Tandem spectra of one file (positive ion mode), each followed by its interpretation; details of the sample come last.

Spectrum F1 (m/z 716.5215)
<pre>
mass=578.5237, height=4;
mass=577.5151, height=19;
mass=576.5081, height=42;
mass=575.5026, height=100 "C37H67O4+ loss of C2H8NO4P";
mass=337.2727, height=7 "C21H37O3+";
mass=313.2753, height=6 "C19H37O3+";
mass=306.2780, height=8 "C20H36NO+";
mass=282.2832, height=2;
mass=263.2371, height=9 "C18H31O+";
mass=240.2418, height=2;
mass=239.2362, height=10 "C16H31O+";
mass=184.0746, height=9 "C5H15NO4P+";
mass=137.1320, height=2;
mass=135.1185, height=3;
mass=123.1190, height=5;
mass=121.1021, height=3;
mass=109.1046, height=5;
mass=95.0859, height=3
</pre>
Ion formula C39H75NO8P+; adduct and structure open. Likely class: Glycerophospholipids. Confidence 1.00. tR 478 s.

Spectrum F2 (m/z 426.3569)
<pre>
mass=426.3586, height=100 "C25H48NO4+ (precursor)";
mass=368.2888, height=3;
mass=367.2839, height=12 "C22H39O4+ loss of C3H9N";
mass=283.1866, height=3;
mass=269.1723, height=4;
mass=265.2529, height=7 "C18H33O+ loss of C7H15NO3";
mass=255.1608, height=4 "C14H23O4+ loss of C11H25N";
mass=247.2412, height=7 "C18H31+ loss of C7H17NO4";
mass=177.1631, height=3 "C13H21+";
mass=163.1487, height=3 "C12H19+";
mass=145.1066, height=3;
mass=144.1036, height=23 "C7H14NO2+";
mass=135.1175, height=5 "C10H15+";
mass=123.1153, height=4;
mass=121.1035, height=5;
mass=109.1031, height=5;
mass=97.1026, height=3 "C7H13+";
mass=95.0889, height=3
</pre>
Ion formula C25H48NO4+; adduct and structure open. Likely class: Fatty Acyls. Confidence 1.00. tR 388 s.

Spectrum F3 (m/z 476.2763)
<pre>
mass=336.2647, height=21 "C21H36O3+•";
mass=335.2568, height=100 "C21H35O3+ loss of C2H8NO4P";
mass=304.2655, height=7 "C20H34NO+ loss of C3H9O6P";
mass=285.1885, height=6;
mass=216.0598, height=5;
mass=202.1074, height=5 "C9H16NO4+";
mass=163.1478, height=4 "C12H19+";
mass=161.1312, height=9;
mass=159.0582, height=5;
mass=147.1197, height=5;
mass=135.1129, height=10;
mass=131.0838, height=5;
mass=123.1145, height=5;
mass=119.0880, height=4;
mass=110.1104, height=11;
mass=109.1019, height=4 "C8H13+";
mass=96.0906, height=6;
mass=95.0877, height=10
</pre>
[M+H]+ of LPE 18:3, C23H42NO7P (rule-based lipid annotation). The chain is known only by its carbons and double bonds. tR 328 s.

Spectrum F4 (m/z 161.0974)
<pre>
mass=161.0984, height=38 "C11H13O+ (precursor)";
mass=147.0780, height=24;
mass=146.0741, height=100 "C10H10O+•";
mass=145.0664, height=47 "C10H9O+ loss of CH4";
mass=141.0709, height=7;
mass=133.1019, height=8 "C10H13+ loss of CO";
mass=133.0579, height=7;
mass=132.0577, height=12 "C9H8O+•";
mass=131.0492, height=60 "C9H7O+ loss of C2H6";
mass=128.0644, height=34;
mass=122.0692, height=12;
mass=121.0662, height=51 "C8H9O+ loss of C3H4";
mass=117.0739, height=19;
mass=116.0605, height=6;
mass=115.0564, height=16;
mass=106.0767, height=18;
mass=105.0702, height=40 "C8H9+ loss of C3H4O";
mass=103.0579, height=11
</pre>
Ion formula C11H13O+; adduct and structure open. Confidence 1.00. tR 373 s.

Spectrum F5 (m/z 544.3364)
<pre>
mass=544.3352, height=13 "C26H52NNaO7P+ (precursor)";
mass=486.2648, height=12;
mass=485.2617, height=47;
mass=361.2690, height=4;
mass=341.2955, height=3;
mass=340.2919, height=21;
mass=339.2882, height=88;
mass=265.2514, height=3;
mass=240.0992, height=3;
mass=184.0747, height=3;
mass=164.9934, height=4 "C2H7NaO5P+";
mass=149.1330, height=3;
mass=147.9861, height=3;
mass=146.9823, height=100 "C2H5NaO4P+";
mass=135.1176, height=3;
mass=121.1018, height=4;
mass=109.1035, height=3;
mass=104.1106, height=3
</pre>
C26H52NNaO7P+; most likely C26H52NO7P as [M+Na]+. No structure assigned. Likely class: Glycerophospholipids. Confidence 0.97. tR 364 s.

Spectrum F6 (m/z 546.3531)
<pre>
mass=546.3492, height=9 "C26H54NNaO7P+ (precursor)";
mass=489.2800, height=5;
mass=488.2815, height=27;
mass=487.2783, height=100 "C23H45NaO7P+ loss of C3H9N";
mass=342.3060, height=6;
mass=341.3035, height=21;
mass=164.9939, height=3;
mass=146.9825, height=19 "C2H5NaO4P+";
mass=105.1114, height=2;
mass=104.1083, height=27 "C5H14NO+"
</pre>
LPC 18:0, C26H54NO7P, [M+Na]+ (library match). The spectrum gives chain length, not branching or attachment site. Class: lysophosphatidylcholine. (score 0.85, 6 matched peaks). tR 393 s.

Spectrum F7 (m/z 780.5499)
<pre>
mass=780.5493, height=10 "C44H79NO8P+ (precursor)";
mass=778.5349, height=6;
mass=722.4813, height=4;
mass=721.4757, height=9;
mass=720.4641, height=3;
mass=719.4621, height=7;
mass=598.4880, height=5;
mass=597.4833, height=15;
mass=596.4730, height=6;
mass=595.4682, height=12 "C32H68O7P+ loss of C12H11NO";
mass=576.5040, height=3;
mass=575.5016, height=7;
mass=574.4919, height=3;
mass=573.4877, height=5 "C37H65O4+";
mass=185.0763, height=2;
mass=184.0741, height=100 "C5H15NO4P+";
mass=164.9942, height=3;
mass=146.9827, height=37
</pre>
C44H79NO8P+; most likely C44H78NO8P as [M+H]+. No structure assigned. Likely class: Glycerophospholipids. Confidence 0.93. tR 468 s.

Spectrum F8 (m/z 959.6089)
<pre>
mass=544.3401, height=11 "C28H51NO7P+";
mass=522.3548, height=5;
mass=481.3150, height=18;
mass=480.3109, height=58;
mass=463.2998, height=4;
mass=462.2979, height=18 "C23H45NO6P+";
mass=419.2547, height=6;
mass=340.2928, height=29;
mass=339.2893, height=100 "C21H39O3+";
mass=308.2962, height=13 "C20H38NO+";
mass=216.0643, height=6 "C5H15NO6P+";
mass=212.1038, height=5 "C7H19NO4P+";
mass=211.1414, height=4;
mass=198.0497, height=7;
mass=184.0739, height=11 "C5H15NO4P+";
mass=155.0133, height=5;
mass=120.0813, height=4 "C8H10N+";
mass=104.1081, height=6 "C5H14NO+"
</pre>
Ion formula C46H93N2O14P2+; adduct and structure open. Likely class: Glycerophospholipids. Confidence 0.97. tR 368 s.

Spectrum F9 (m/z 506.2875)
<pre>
mass=504.3594, height=8;
mass=371.7897, height=7;
mass=366.2679, height=9 "C21H36NO4+ loss of C3H9O4P";
mass=365.2693, height=100 "C22H37O4+ loss of C2H8NO4P";
mass=306.2746, height=9;
mass=264.2557, height=5;
mass=263.2268, height=11 "C17H29NO+•";
mass=240.0994, height=10 "C8H19NO5P+";
mass=192.0457, height=5;
mass=189.1674, height=5;
mass=184.0752, height=22;
mass=184.0524, height=7;
mass=181.0273, height=14 "C5H10O5P+";
mass=178.0538, height=5;
mass=135.1203, height=8;
mass=124.9989, height=16;
mass=107.0887, height=10;
mass=104.1103, height=39
</pre>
Ion formula C24H45NO8P+; adduct and structure open. Likely class: Glycerophospholipids. Confidence 0.99. tR 359 s.

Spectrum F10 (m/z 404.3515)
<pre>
mass=404.3506, height=20 "C26H46NO2+ (precursor)";
mass=388.3269, height=4;
mass=387.3242, height=13 "C26H43O2+ loss of NH3";
mass=191.1049, height=3;
mass=177.0927, height=24 "C11H13O2+";
mass=173.0980, height=3;
mass=164.0811, height=6;
mass=163.0765, height=46 "C10H11O2+";
mass=159.0807, height=14 "C11H11O+";
mass=152.0778, height=5;
mass=151.0766, height=48 "C9H11O2+";
mass=150.0646, height=9;
mass=149.0608, height=100 "C9H9O2+";
mass=145.0657, height=15 "C10H9O+";
mass=137.0607, height=11 "C8H9O2+";
mass=131.0862, height=3;
mass=131.0499, height=19 "C9H7O+";
mass=123.0453, height=6 "C7H7O2+"
</pre>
Ion formula C26H46NO2+; adduct and structure open. Likely class: Carboxylic acids and derivatives. Confidence 1.00. tR 394 s.

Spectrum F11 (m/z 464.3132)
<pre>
mass=464.3087, height=10;
mass=390.2726, height=10;
mass=311.3151, height=5;
mass=310.3081, height=24;
mass=309.2005, height=4;
mass=293.3013, height=37;
mass=292.2991, height=100 "C20H38N+ loss of C3H9O6P";
mass=250.2556, height=3;
mass=210.1517, height=3;
mass=202.1087, height=6;
mass=182.1899, height=3;
mass=155.0124, height=8;
mass=142.0258, height=4;
mass=136.1125, height=4 "C9H14N+";
mass=133.1068, height=3;
mass=124.9973, height=3;
mass=110.0970, height=4;
mass=95.0891, height=3
</pre>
C23H47NO6P+; most likely C23H46NO6P as [M+H]+. No structure assigned. Likely class: Glycerophospholipids. Confidence 0.95. tR 376 s.
Possible structures for C23H46NO6P [M+H]+ (probability): 14% CCCCCC=CCC=CCCCCCCCCNCCOP(=O)(O)OCC(O)CO (in silico) | 86% something else

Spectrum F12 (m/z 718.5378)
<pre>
mass=621.4870, height=7 "C34H70O7P+ loss of C5H7NO";
mass=600.5037, height=4;
mass=599.5037, height=6;
mass=579.5284, height=4;
mass=578.5214, height=12;
mass=577.5163, height=44;
mass=575.5058, height=4 "C37H67O4+ loss of C2H10NO4P";
mass=308.2977, height=7 "C20H38NO+";
mass=282.2761, height=4;
mass=266.2585, height=3;
mass=265.2523, height=4 "C18H33O+";
mass=240.2476, height=3;
mass=239.2413, height=5;
mass=185.0769, height=4;
mass=184.0735, height=100 "C5H15NO4P+";
mass=135.1184, height=4 "C10H15+";
mass=109.1026, height=3;
mass=95.0891, height=4
</pre>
Ion formula C39H77NO8P+; adduct and structure open. Likely class: Glycerophospholipids. Confidence 1.00. tR 452 s.

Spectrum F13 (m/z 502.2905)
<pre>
mass=502.2863, height=4 "C23H46NNaO7P+ (precursor)";
mass=476.2177, height=4;
mass=475.2158, height=7;
mass=460.2500, height=5;
mass=459.2476, height=22 "C21H41NaO7P+ loss of C2H5N";
mass=361.2701, height=6 "C21H38NaO3+ loss of C2H8NO4P";
mass=341.2965, height=4;
mass=340.2945, height=21;
mass=339.2895, height=100;
mass=195.0048, height=6;
mass=164.0081, height=24 "C2H8NNaO4P+";
mass=163.1453, height=3;
mass=149.1331, height=6 "C11H17+";
mass=135.1174, height=6 "C10H15+";
mass=121.1036, height=3;
mass=120.9674, height=35;
mass=109.1027, height=4;
mass=95.0873, height=4
</pre>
C23H46NNaO7P+; most likely C23H46NO7P as [M+Na]+. No structure assigned. Likely class: Glycerophospholipids. Confidence 0.94. tR 362 s.

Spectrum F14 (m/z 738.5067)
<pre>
mass=736.6073, height=43;
mass=735.6037, height=15;
mass=734.5955, height=10;
mass=599.4988, height=9;
mass=598.4918, height=42;
mass=597.4890, height=100 "C39H65O4+ loss of C2H8NO4P";
mass=501.3941, height=7 "C32H53O4+";
mass=500.3921, height=7;
mass=498.3748, height=7 "C28H53NO4P+";
mass=475.3798, height=14;
mass=474.3788, height=40;
mass=456.3717, height=7 "C26H50NO5+";
mass=306.2809, height=14 "C20H36NO+";
mass=263.2406, height=9;
mass=236.1501, height=27 "C10H22NO5+";
mass=164.0075, height=7;
mass=135.1161, height=9 "C10H15+";
mass=109.1047, height=6
</pre>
Ion formula C41H73NO8P+; adduct and structure open. Likely class: Glycerophospholipids. Confidence 1.00. tR 528 s.

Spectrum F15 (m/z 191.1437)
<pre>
mass=149.0967, height=8 "C10H13O+ loss of C3H6";
mass=135.0819, height=11 "C9H11O+ loss of C4H8";
mass=122.0680, height=5;
mass=121.0656, height=34 "C8H9O+ loss of C5H10";
mass=108.0541, height=7;
mass=107.0501, height=100 "C7H7O+ loss of C6H12";
mass=103.0545, height=4 "C8H7+ loss of C5H12O"
</pre>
Ion formula C13H19O+; adduct and structure open. Confidence 1.00. tR 313 s.

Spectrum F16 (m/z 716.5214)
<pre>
mass=621.4761, height=8;
mass=599.5047, height=6;
mass=577.5146, height=18;
mass=576.5061, height=39;
mass=575.5013, height=100 "C37H67O4+ loss of C2H8NO4P";
mass=337.2685, height=7;
mass=335.2595, height=6 "C21H35O3+";
mass=313.2722, height=5;
mass=306.2790, height=7 "C20H36NO+";
mass=263.2365, height=9 "C18H31O+";
mass=239.2377, height=14 "C16H31O+";
mass=184.0734, height=8 "C5H15NO4P+";
mass=161.1321, height=5 "C12H17+";
mass=149.1329, height=4;
mass=137.1332, height=4;
mass=123.1172, height=6 "C9H15+";
mass=109.1031, height=6;
mass=95.0882, height=5
</pre>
Ion formula C39H75NO8P+; adduct and structure open. Likely class: Glycerophospholipids. Confidence 1.00. tR 514 s.

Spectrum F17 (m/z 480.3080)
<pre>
mass=340.2931, height=10;
mass=339.2886, height=100 "C21H39O3+ loss of C2H8NO4P";
mass=309.2965, height=5;
mass=308.2944, height=23 "C20H38NO+ loss of C3H9O6P";
mass=265.2494, height=7;
mass=247.2388, height=3;
mass=216.0618, height=5;
mass=184.0742, height=4;
mass=173.0209, height=3;
mass=155.0091, height=4;
mass=145.0536, height=3;
mass=121.1031, height=5;
mass=111.1161, height=3;
mass=109.1038, height=3;
mass=104.1076, height=3;
mass=98.9786, height=3;
mass=97.1019, height=6 "C7H13+";
mass=97.0673, height=5
</pre>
[M+H]+ of LPE 18:1, C23H46NO7P (rule-based lipid annotation). The chain is known only by its carbons and double bonds. tR 370 s.

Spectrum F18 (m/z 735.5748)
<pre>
mass=498.3776, height=4;
mass=475.3855, height=3;
mass=474.3772, height=12;
mass=381.2866, height=4;
mass=380.2841, height=24;
mass=379.2807, height=100 "C21H40NaO4+";
mass=376.3193, height=2;
mass=236.1506, height=5;
mass=184.0753, height=6
</pre>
Ion formula C42H80NaO8+; adduct and structure open. Likely class: Glycerolipids. Confidence 0.95. tR 441 s.

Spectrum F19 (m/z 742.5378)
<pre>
mass=604.5422, height=18;
mass=603.5328, height=64;
mass=602.5237, height=36;
mass=601.5173, height=100 "C39H69O4+ loss of C2H8NO4P";
mass=598.4963, height=6 "C35H69NO4P+ loss of C6H8O4";
mass=575.5023, height=11 "C37H67O4+ loss of C4H10NO4P";
mass=339.2906, height=9 "C21H39O3+";
mass=337.2731, height=7 "C21H37O3+";
mass=308.2903, height=7;
mass=306.2814, height=11 "C20H36NO+";
mass=265.2512, height=16;
mass=263.2354, height=17;
mass=245.2291, height=7 "C18H29+";
mass=184.0734, height=36 "C5H15NO4P+";
mass=164.0069, height=13;
mass=149.1322, height=8 "C11H17+";
mass=135.1184, height=7 "C10H15+";
mass=109.1012, height=8 "C8H13+"
</pre>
Ion formula C41H77NO8P+; adduct and structure open. Likely class: Glycerophospholipids. Confidence 0.99. tR 488 s.

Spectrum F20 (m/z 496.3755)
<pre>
mass=494.5700, height=15;
mass=494.3715, height=9;
mass=494.3421, height=6;
mass=476.3588, height=7;
mass=453.3350, height=8 "C23H50O6P+ loss of C2H5N";
mass=420.3207, height=11;
mass=355.3528, height=11;
mass=341.3615, height=7;
mass=340.3608, height=13 "C22H46NO+ loss of C3H9O5P";
mass=323.3471, height=19;
mass=322.3473, height=100 "C22H44N+ loss of C3H11O6P";
mass=311.2928, height=9;
mass=184.0735, height=8 "C5H15NO4P+";
mass=181.1212, height=6;
mass=173.0248, height=13;
mass=155.0131, height=17;
mass=145.0474, height=9;
mass=98.9864, height=13
</pre>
Ion formula C25H55NO6P+; adduct and structure open. Likely class: Glycerophospholipids. Confidence 0.99. tR 435 s.

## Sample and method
Organism: Trachymyrmex septentrionalis
Instrument: maXis
Method: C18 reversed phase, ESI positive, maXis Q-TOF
Material: ants
Extract: dichloromethane:methanol 2:1
Title: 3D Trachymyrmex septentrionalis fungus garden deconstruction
